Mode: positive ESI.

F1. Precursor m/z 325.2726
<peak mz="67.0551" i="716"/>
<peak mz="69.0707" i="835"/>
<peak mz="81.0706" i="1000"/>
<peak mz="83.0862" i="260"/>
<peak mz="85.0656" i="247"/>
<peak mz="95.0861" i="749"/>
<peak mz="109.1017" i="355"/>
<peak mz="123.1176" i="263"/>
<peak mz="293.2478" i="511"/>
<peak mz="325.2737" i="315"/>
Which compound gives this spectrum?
Ion formula C20H37O3+; adduct and structure open. Retention time: 4.4 min.
Annotated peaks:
  325.2737 precursor
  293.2478 C19H33O2+
  123.1176 C9H15+
  109.1017 C8H13+
  95.0861 C7H11+
  85.0656 C5H9O+
  83.0862 C6H11+
  81.0706 C6H9+
  69.0707 C5H9+
  67.0551 C5H7+

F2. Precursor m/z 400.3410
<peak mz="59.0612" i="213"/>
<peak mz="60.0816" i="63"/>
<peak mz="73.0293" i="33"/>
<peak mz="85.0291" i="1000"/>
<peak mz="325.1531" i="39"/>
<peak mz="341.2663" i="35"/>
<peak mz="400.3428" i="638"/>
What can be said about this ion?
Ion formula C23H46NO4+; adduct and structure open. Likely class: Fatty Acyls. Retention time: 4.4 min.
Annotated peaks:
  400.3428 precursor
  85.0291 C4H5O2+
  60.0816 C3H10N+

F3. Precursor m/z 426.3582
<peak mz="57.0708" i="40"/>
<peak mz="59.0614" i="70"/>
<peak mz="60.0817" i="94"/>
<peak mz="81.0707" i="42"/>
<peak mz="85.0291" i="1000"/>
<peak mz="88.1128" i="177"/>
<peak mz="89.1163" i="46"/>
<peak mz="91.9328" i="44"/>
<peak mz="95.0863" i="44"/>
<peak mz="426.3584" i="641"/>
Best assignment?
C25H47NO4, [M+H]+: CAR 18:1 or an isomer (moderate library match). The chain is known only by its carbons and double bonds. Compound class: acylcarnitine. Retention time: 4.5 min.
Annotated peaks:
  426.3584 precursor
  95.0863 C7H11+
  85.0291 C4H5O2+
  81.0707 C6H9+
  60.0817 C3H10N+
  57.0708 C4H9+

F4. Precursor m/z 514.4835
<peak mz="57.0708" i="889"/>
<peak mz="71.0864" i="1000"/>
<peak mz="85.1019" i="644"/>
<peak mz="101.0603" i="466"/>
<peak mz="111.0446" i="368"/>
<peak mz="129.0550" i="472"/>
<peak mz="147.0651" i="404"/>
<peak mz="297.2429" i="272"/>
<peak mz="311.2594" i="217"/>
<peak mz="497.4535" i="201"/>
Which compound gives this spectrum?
C31H64NO4+; most likely C31H60O4 as [M+NH4]+. No structure assigned. Likely class: Fatty Acyls. Retention time: 4.5 min.
Annotated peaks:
  147.0651 C6H11O4+
  129.0550 C6H9O3+
  111.0446 C6H7O2+
  101.0603 C5H9O2+
  85.1019 C6H13+
  71.0864 C5H11+
  57.0708 C4H9+
Ranked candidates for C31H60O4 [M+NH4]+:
  1-O-dodecyl 6-O-tridecyl hexanedioate, CCCCCCCCCCCCCOC(=O)CCCCC(=O)OCCCCCCCCCCCC 11%
  CC(C)CCCCCCCCCCOC(=O)CCCCC(=O)OCCCCCCCCCC(C)C (in silico) 4%
  other 85%

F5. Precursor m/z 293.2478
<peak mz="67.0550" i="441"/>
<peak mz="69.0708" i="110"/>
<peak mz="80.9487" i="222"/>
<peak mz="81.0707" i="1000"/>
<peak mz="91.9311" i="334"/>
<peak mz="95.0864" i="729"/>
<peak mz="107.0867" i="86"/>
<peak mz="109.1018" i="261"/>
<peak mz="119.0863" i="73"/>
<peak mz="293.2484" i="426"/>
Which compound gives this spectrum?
Ion formula C19H33O2+; adduct and structure open. Retention time: 4.5 min.
Annotated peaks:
  293.2484 precursor
  119.0863 C9H11+
  109.1018 C8H13+
  107.0867 C8H11+
  95.0864 C7H11+
  81.0707 C6H9+
  69.0708 C5H9+
  67.0550 C5H7+

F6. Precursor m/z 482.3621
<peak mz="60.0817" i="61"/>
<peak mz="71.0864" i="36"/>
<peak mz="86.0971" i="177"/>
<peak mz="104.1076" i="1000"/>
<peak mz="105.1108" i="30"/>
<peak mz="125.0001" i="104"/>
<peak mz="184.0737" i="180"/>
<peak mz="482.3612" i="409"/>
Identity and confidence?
Lipid LPC O-16:0 (C24H52NO6P, [M+H]+), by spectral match. Class: ether lysophosphatidylcholine. Retention time: 4.6 min.
Annotated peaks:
  482.3612 precursor
  125.0001 C2H6O4P+
  104.1076 C5H14NO+
  86.0971 C5H12N+
  71.0864 C5H11+
  60.0817 C3H10N+

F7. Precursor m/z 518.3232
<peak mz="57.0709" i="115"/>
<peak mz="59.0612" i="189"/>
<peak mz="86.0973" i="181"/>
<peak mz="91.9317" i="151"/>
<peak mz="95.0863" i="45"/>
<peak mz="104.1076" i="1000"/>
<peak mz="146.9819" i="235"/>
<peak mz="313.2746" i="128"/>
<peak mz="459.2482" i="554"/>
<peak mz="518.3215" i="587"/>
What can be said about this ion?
Tentative: LPC 16:0 (C24H50NO7P, [M+Na]+). Branching and the place of the chain on the backbone are not determined. (lysophosphatidylcholine). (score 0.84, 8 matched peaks). Retention time: 4.8 min.
Annotated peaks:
  518.3215 precursor
  459.2482 C21H41NaO7P+
  313.2746 C19H37O3+
  146.9819 C2H5NaO4P+
  104.1076 C5H14NO+
  95.0863 C7H11+
  86.0973 C5H12N+
  57.0709 C4H9+

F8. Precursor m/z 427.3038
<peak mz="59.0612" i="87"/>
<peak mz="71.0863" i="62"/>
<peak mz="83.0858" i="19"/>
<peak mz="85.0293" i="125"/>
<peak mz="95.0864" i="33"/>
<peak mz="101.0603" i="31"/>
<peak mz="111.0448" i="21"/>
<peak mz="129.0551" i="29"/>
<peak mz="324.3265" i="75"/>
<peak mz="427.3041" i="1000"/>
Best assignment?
C22H44NaO6+; most likely C22H44O6 as [M+Na]+. No structure assigned. Likely class: Glycerolipids. This ion alone may not settle the call. Retention time: 4.9 min.
Annotated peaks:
  427.3041 precursor
  129.0551 C6H9O3+
  111.0448 C6H7O2+
  101.0603 C5H9O2+
  95.0864 C7H11+
  85.0293 C4H5O2+
  83.0858 C6H11+
  71.0863 C5H11+

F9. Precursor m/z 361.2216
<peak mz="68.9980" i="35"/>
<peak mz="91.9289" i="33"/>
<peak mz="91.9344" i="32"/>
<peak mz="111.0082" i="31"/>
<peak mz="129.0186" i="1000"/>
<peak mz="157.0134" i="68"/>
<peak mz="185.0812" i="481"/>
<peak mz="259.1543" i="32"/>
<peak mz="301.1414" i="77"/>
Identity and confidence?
Tributyl citrate, C18H32O7, [M+H]+, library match (level 2). SMILES CCCCOC(=O)CC(O)(CC(=O)OCCCC)C(=O)OCCCC. Belongs to Organic acids and derivatives > Carboxylic acids and derivatives. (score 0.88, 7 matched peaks). Retention time: 5.0 min.
Annotated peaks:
  185.0812 C9H13O4+
  157.0134 C6H5O5+
  129.0186 C5H5O4+
  111.0082 C5H3O3+
  68.9980 C3HO2+

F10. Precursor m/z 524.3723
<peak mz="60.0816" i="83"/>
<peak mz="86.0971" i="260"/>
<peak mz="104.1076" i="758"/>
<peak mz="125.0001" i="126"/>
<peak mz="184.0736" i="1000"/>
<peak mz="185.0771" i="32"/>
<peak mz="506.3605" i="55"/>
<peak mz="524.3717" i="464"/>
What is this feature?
Level 3: LPC 18:0 | C26H54NO7P | [M+H]+. Retention time: 5.0 min.
Annotated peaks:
  524.3717 precursor
  506.3605 C26H53NO6P+
  125.0001 C2H6O4P+
  104.1076 C5H14NO+
  86.0971 C5H12N+
  60.0816 C3H10N+

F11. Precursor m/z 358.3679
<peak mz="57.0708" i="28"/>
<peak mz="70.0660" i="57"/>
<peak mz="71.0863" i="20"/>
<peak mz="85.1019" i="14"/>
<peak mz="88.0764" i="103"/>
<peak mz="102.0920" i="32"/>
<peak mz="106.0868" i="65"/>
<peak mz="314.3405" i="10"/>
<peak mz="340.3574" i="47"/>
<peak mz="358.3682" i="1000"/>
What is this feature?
Ion formula C22H48NO2+; adduct and structure open. Retention time: 5.1 min.
Annotated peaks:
  358.3682 precursor
  340.3574 C22H46NO+
  85.1019 C6H13+
  71.0863 C5H11+
  57.0708 C4H9+

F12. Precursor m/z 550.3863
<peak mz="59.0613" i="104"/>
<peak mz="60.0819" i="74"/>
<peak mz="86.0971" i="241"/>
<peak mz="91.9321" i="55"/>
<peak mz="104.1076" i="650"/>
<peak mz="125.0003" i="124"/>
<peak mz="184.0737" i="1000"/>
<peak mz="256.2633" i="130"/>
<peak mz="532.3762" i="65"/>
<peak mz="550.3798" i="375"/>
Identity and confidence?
Fragments are those of a lysophosphatidylcholine. Mass fits LPC 20:1, C28H56NO7P, as [M+H]+. Retention time: 5.1 min.
Annotated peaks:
  532.3762 C28H55NO6P+
  256.2633 C16H34NO+
  125.0003 C2H6O4P+
  104.1076 C5H14NO+
  86.0971 C5H12N+
  60.0819 C3H10N+

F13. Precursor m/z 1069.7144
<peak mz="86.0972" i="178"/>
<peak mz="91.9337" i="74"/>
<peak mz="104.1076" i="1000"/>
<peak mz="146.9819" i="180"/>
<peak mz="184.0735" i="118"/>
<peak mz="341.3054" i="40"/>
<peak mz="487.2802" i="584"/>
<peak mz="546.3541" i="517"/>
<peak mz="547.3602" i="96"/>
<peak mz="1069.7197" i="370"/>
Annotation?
Ion formula C52H108N2NaO14P2+; adduct and structure open. Likely class: Glycerophospholipids. Retention time: 5.1 min.
Annotated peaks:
  1069.7197 precursor
  104.1076 C5H14NO+
  86.0972 C5H12N+

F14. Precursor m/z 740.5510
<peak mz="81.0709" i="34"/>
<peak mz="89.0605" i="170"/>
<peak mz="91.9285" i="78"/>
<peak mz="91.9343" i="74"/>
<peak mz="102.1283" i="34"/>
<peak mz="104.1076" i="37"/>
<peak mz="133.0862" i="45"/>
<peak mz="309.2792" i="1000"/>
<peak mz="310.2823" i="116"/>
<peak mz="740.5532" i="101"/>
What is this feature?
C38H78NO12+; most likely C38H74O12 as [M+NH4]+. No structure assigned. Likely class: Fatty Acyls. Retention time: 5.1 min.
Annotated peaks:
  740.5532 precursor
  309.2792 C20H37O2+
  133.0862 C6H13O3+
  89.0605 C4H9O2+
Ranked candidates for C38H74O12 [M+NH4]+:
  CCCCCCCCC=CCCCCCCCC(=O)OCCOCCOCCOCCOCCOCCOCCOCCOCCOCCO (in silico) 22%
  other 78%

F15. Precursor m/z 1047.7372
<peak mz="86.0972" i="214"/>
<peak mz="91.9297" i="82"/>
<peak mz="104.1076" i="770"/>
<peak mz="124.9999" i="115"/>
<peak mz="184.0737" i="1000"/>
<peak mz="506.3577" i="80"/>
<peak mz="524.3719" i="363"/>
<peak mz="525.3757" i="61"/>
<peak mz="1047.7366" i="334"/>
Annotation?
Ion formula C52H109N2O14P2+; adduct and structure open. Likely class: Glycerophospholipids. Retention time: 5.2 min.
Annotated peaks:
  1047.7366 precursor
  104.1076 C5H14NO+
  86.0972 C5H12N+

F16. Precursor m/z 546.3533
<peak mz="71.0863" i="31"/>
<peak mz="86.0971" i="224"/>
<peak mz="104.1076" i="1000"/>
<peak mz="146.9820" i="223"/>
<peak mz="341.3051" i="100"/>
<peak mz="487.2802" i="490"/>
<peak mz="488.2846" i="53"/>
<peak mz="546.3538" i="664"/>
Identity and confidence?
Ion formula C26H54NNaO7P+; adduct and structure open. Likely class: Glycerophospholipids. Retention time: 5.2 min.
Annotated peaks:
  546.3538 precursor
  487.2802 C23H45NaO7P+
  341.3051 C21H41O3+
  146.9820 C2H5NaO4P+
  104.1076 C5H14NO+
  86.0971 C5H12N+

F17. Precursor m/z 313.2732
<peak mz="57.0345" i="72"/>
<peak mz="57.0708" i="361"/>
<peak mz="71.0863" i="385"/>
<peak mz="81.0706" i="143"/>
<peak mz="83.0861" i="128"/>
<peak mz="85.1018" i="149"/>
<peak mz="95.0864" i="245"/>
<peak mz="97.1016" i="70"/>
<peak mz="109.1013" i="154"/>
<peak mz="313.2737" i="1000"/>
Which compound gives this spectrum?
Ion formula C19H37O3+; adduct and structure open. Likely class: Glycerolipids. Retention time: 5.3 min.
Annotated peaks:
  313.2737 precursor
  109.1013 C8H13+
  97.1016 C7H13+
  95.0864 C7H11+
  85.1018 C6H13+
  83.0861 C6H11+
  81.0706 C6H9+
  71.0863 C5H11+
  57.0708 C4H9+
  57.0345 C3H5O+

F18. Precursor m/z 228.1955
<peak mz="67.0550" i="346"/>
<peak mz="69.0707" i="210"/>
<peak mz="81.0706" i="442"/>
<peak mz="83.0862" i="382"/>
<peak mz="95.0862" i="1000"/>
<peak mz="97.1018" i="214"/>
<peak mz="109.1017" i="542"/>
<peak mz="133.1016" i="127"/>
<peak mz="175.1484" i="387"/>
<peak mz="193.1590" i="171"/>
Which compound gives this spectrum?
Ion formula C13H26NO2+; adduct and structure open. Likely class: Fatty Acyls. Retention time: 5.3 min.
Annotated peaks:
  193.1590 C13H21O+
  175.1484 C13H19+
  133.1016 C10H13+
  109.1017 C8H13+
  97.1018 C7H13+
  95.0862 C7H11+
  83.0862 C6H11+
  81.0706 C6H9+
  69.0707 C5H9+
  67.0550 C5H7+

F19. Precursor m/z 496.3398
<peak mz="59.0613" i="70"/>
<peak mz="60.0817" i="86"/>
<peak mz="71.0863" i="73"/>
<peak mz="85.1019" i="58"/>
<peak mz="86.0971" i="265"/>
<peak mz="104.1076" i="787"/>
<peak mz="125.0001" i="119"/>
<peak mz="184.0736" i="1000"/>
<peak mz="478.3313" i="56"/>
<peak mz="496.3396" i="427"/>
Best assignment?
Lipid: LPC 16:0 (C24H50NO7P, [M+H]+). Retention time: 5.3 min.
Annotated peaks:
  496.3396 precursor
  478.3313 C24H49NO6P+
  125.0001 C2H6O4P+
  104.1076 C5H14NO+
  86.0971 C5H12N+
  85.1019 C6H13+
  71.0863 C5H11+
  60.0817 C3H10N+

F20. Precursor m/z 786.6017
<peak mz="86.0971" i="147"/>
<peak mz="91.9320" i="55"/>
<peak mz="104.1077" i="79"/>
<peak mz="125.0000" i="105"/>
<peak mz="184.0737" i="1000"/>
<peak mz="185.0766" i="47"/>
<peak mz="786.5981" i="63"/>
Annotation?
Level 3: PC 36:2 | C44H84NO8P | [M+H]+. Retention time: 5.3 min.
Annotated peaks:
  786.5981 precursor
  125.0000 C2H6O4P+
  104.1077 C5H14NO+
  86.0971 C5H12N+

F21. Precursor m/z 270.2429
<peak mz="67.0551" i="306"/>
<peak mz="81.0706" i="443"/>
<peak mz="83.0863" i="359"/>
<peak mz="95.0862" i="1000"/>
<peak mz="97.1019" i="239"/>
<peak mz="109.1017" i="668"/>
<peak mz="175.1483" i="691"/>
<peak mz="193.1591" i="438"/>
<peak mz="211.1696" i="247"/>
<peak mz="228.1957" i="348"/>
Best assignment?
Ion formula C16H32NO2+; adduct and structure open. Retention time: 5.4 min.
Annotated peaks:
  228.1957 C13H26NO2+
  211.1696 C13H23O2+
  193.1591 C13H21O+
  175.1483 C13H19+
  109.1017 C8H13+
  97.1019 C7H13+
  95.0862 C7H11+
  83.0863 C6H11+
  81.0706 C6H9+
  67.0551 C5H7+

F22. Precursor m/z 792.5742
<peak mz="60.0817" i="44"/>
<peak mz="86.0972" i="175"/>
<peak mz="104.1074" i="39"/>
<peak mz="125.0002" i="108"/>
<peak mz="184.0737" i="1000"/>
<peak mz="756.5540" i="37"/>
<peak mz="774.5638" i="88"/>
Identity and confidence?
[M+H]+ of PC 34:1;O2, C42H82NO10P. Retention time: 5.4 min.
Annotated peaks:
  774.5638 C42H81NO9P+
  125.0002 C2H6O4P+
  86.0972 C5H12N+
  60.0817 C3H10N+

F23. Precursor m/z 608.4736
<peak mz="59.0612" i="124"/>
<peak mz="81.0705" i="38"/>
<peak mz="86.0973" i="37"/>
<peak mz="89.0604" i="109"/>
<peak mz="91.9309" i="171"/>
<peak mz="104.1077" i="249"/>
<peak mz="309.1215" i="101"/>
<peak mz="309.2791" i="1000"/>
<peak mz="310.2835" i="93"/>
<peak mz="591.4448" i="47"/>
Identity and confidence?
Ion formula C32H66NO9+; adduct and structure open. Likely class: Fatty Acyls. Retention time: 5.4 min.
Annotated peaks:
  309.2791 C20H37O2+
  309.1215 C12H21O9+

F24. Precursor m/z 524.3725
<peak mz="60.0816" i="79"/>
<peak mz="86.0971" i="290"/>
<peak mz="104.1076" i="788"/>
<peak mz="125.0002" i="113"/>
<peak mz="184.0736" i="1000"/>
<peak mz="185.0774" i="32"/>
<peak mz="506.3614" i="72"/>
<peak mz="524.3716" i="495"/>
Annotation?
lysophosphatidylcholine; LPC 18:0; C26H54NO7P; [M+H]+. Branching and the place of the chain on the backbone are not determined. Retention time: 5.6 min.
Annotated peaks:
  524.3716 precursor
  506.3614 C26H53NO6P+
  125.0002 C2H6O4P+
  104.1076 C5H14NO+
  86.0971 C5H12N+
  60.0816 C3H10N+

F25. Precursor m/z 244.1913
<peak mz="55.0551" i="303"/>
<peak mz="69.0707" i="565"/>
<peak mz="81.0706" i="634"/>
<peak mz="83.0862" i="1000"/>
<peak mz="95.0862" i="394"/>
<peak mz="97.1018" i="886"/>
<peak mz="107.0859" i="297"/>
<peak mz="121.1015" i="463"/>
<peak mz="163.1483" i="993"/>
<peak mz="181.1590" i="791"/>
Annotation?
C13H26NO3+; most likely C13H25NO3 as [M+H]+. No structure assigned. Likely class: Fatty Acyls. Retention time: 5.6 min.
Annotated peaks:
  181.1590 C12H21O+
  163.1483 C12H19+
  121.1015 C9H13+
  107.0859 C8H11+
  97.1018 C7H13+
  95.0862 C7H11+
  83.0862 C6H11+
  81.0706 C6H9+
  69.0707 C5H9+
  55.0551 C4H7+
Ranked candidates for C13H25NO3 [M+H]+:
  13-amino-13-oxotridecanoic acid, NC(=O)CCCCCCCCCCCC(=O)O (in silico) 13%
  other 87%

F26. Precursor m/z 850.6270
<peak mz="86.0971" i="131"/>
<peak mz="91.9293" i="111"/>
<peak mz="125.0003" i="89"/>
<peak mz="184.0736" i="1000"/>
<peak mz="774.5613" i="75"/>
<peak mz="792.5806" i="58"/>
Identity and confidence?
C49H89NO8P+; most likely C49H88NO8P as [M+H]+. No structure assigned. Likely class: Glycerophospholipids. Retention time: 5.7 min.
Annotated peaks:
  125.0003 C2H6O4P+
  86.0971 C5H12N+

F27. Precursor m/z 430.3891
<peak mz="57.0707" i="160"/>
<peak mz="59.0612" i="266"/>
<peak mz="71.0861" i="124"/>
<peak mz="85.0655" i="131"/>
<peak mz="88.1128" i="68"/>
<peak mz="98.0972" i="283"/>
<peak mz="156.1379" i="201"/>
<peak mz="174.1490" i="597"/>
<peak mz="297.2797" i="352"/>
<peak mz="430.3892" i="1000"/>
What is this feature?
C25H52NO4+; most likely C25H51NO4 as [M+H]+. No structure assigned. Likely class: Fatty Acyls. Retention time: 5.7 min.
Annotated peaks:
  430.3892 precursor
  297.2797 C19H37O2+
  174.1490 C9H20NO2+
  156.1379 C9H18NO+
  98.0972 C6H12N+
  88.1128 C5H14N+
  85.0655 C5H9O+
  71.0861 C5H11+
  57.0707 C4H9+
Ranked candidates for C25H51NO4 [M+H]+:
  CCCCCCCCCCCCCCCC(=O)OC(C)CN(CC(C)O)CC(C)O (in silico) 19%
  other 81%

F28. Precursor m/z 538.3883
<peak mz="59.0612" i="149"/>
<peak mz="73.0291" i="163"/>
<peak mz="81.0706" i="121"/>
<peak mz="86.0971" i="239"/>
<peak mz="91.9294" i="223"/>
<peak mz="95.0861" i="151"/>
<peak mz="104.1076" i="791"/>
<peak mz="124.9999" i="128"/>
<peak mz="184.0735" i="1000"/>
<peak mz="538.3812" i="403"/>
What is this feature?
[M+H]+ of LPC 19:0, C27H56NO7P (rule-based lipid annotation). Retention time: 5.8 min.
Annotated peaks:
  124.9999 C2H6O4P+
  104.1076 C5H14NO+
  95.0861 C7H11+
  86.0971 C5H12N+
  81.0706 C6H9+
  73.0291 C3H5O2+

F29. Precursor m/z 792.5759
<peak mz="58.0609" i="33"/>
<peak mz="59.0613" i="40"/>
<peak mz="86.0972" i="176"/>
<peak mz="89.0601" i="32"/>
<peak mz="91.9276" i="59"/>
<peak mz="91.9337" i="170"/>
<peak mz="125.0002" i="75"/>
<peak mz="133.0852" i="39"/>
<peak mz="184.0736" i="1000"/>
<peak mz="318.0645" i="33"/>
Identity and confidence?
[M+H]+ of PC 34:1;O2, C42H82NO10P. Retention time: 6.0 min.
Annotated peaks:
  125.0002 C2H6O4P+
  86.0972 C5H12N+

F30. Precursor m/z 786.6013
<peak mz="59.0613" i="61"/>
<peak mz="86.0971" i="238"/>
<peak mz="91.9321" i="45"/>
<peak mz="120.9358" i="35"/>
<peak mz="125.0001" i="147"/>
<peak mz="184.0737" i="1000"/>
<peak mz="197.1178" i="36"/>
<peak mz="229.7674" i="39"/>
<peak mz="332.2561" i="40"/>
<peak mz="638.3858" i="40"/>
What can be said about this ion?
PC 36:2, C44H84NO8P, [M+H]+; phosphatidylcholine by its class-specific fragments. Only the total of carbons and double bonds is known. Retention time: 6.1 min.
Annotated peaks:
  125.0001 C2H6O4P+
  86.0971 C5H12N+

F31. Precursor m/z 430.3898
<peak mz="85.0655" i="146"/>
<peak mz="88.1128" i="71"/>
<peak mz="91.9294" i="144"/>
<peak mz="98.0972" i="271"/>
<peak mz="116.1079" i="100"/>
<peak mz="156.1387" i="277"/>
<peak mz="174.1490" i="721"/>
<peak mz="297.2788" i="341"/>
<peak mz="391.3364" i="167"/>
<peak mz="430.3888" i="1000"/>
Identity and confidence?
C25H52NO4+; most likely C25H51NO4 as [M+H]+. No structure assigned. Likely class: Fatty Acyls. Retention time: 6.3 min.
Annotated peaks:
  430.3888 precursor
  297.2788 C19H37O2+
  174.1490 C9H20NO2+
  156.1387 C9H18NO+
  116.1079 C6H14NO+
  98.0972 C6H12N+
  88.1128 C5H14N+
  85.0655 C5H9O+
Ranked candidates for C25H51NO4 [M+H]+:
  CCCCCCCCCCCCCCCC(=O)OC(C)CN(CC(C)O)CC(C)O (in silico) 19%
  other 81%

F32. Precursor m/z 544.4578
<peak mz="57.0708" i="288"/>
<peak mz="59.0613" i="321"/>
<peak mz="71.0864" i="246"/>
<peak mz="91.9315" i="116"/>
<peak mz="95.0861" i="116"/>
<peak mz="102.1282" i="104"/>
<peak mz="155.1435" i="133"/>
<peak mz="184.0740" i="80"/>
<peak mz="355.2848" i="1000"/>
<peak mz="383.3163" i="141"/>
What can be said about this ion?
C31H62NO6+; most likely C31H58O6 as [M+NH4]+. No structure assigned. Likely class: Glycerolipids. Retention time: 6.4 min.
Annotated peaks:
  383.3163 C23H43O4+
  355.2848 C21H39O4+
  155.1435 C10H19O+
  95.0861 C7H11+
  71.0864 C5H11+
  57.0708 C4H9+

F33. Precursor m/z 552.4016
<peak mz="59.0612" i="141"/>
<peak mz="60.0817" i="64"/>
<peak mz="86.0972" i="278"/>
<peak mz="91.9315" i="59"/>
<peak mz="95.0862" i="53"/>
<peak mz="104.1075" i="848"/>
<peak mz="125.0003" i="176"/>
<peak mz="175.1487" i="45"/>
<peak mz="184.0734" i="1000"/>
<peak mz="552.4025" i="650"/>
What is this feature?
lysophosphatidylcholine; LPC 20:0; C28H58NO7P; [M+H]+. Retention time: 6.4 min.
Annotated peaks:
  552.4025 precursor
  175.1487 C13H19+
  125.0003 C2H6O4P+
  104.1075 C5H14NO+
  95.0862 C7H11+
  86.0972 C5H12N+
  60.0817 C3H10N+

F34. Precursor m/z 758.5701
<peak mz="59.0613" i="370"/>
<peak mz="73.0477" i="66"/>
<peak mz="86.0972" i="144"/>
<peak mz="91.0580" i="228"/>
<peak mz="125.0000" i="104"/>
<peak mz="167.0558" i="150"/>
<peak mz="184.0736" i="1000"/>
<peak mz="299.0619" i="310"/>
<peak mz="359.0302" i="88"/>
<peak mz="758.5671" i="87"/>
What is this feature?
phosphatidylcholine; PC 34:2; C42H80NO8P; [M+H]+. Retention time: 6.6 min.
Annotated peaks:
  758.5671 precursor
  125.0000 C2H6O4P+
  86.0972 C5H12N+

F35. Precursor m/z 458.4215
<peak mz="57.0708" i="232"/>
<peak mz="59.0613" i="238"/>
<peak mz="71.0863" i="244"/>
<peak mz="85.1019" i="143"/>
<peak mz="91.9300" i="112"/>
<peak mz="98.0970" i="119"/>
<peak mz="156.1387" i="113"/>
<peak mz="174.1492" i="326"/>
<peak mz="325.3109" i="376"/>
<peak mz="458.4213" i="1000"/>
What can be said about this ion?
Ion formula C27H56NO4+; adduct and structure open. Likely class: Fatty Acyls. Retention time: 6.6 min.
Annotated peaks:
  458.4213 precursor
  325.3109 C21H41O2+
  174.1492 C9H20NO2+
  156.1387 C9H18NO+
  98.0970 C6H12N+
  85.1019 C6H13+
  71.0863 C5H11+
  57.0708 C4H9+
Ranked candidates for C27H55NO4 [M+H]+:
  CCCCCCCCCCCCCCCCCC(=O)OC(C)CN(CC(C)O)CC(C)O (in silico) 12%
  other 88%

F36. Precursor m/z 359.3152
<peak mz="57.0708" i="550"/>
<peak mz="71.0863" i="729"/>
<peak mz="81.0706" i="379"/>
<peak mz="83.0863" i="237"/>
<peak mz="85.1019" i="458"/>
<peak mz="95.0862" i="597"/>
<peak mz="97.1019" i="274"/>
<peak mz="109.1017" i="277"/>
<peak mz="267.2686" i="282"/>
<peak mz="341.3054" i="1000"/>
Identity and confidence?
Lipid MG 18:0 (C21H42O4, [M+H]+), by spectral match. Class: monoacylglycerol. Retention time: 6.7 min.
Annotated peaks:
  341.3054 C21H41O3+
  267.2686 C18H35O+
  109.1017 C8H13+
  97.1019 C7H13+
  95.0862 C7H11+
  85.1019 C6H13+
  83.0863 C6H11+
  81.0706 C6H9+
  71.0863 C5H11+
  57.0708 C4H9+

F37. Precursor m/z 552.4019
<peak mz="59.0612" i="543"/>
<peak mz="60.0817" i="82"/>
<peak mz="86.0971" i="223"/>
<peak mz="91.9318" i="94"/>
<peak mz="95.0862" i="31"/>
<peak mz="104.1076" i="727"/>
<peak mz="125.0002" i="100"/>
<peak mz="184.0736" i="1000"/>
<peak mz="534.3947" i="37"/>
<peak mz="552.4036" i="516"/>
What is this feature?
LPC 20:0, C28H58NO7P, [M+H]+; lysophosphatidylcholine by its class-specific fragments. Branching and the place of the chain on the backbone are not determined. Retention time: 6.7 min.
Annotated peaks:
  552.4036 precursor
  125.0002 C2H6O4P+
  104.1076 C5H14NO+
  86.0971 C5H12N+
  60.0817 C3H10N+

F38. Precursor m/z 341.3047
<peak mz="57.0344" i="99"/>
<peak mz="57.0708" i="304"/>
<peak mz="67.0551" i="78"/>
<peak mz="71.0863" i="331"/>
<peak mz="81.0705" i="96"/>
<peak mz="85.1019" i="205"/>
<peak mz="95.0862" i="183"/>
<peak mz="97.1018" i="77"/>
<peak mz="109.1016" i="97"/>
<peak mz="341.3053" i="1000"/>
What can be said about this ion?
Ion formula C21H41O3+; adduct and structure open. Likely class: Glycerolipids. Possibly formed in the source. Retention time: 6.8 min.
Annotated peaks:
  341.3053 precursor
  109.1016 C8H13+
  97.1018 C7H13+
  95.0862 C7H11+
  85.1019 C6H13+
  81.0705 C6H9+
  71.0863 C5H11+
  67.0551 C5H7+
  57.0708 C4H9+
  57.0344 C3H5O+

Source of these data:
Sample origin: Homo sapiens
MS platform: Q-Exactive
Preparation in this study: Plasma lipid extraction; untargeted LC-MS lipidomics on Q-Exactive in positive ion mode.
Clinical group: early-stage lung cancer
Method: positive mode LC-MS, Q-Exactive
Material: plasma
Title: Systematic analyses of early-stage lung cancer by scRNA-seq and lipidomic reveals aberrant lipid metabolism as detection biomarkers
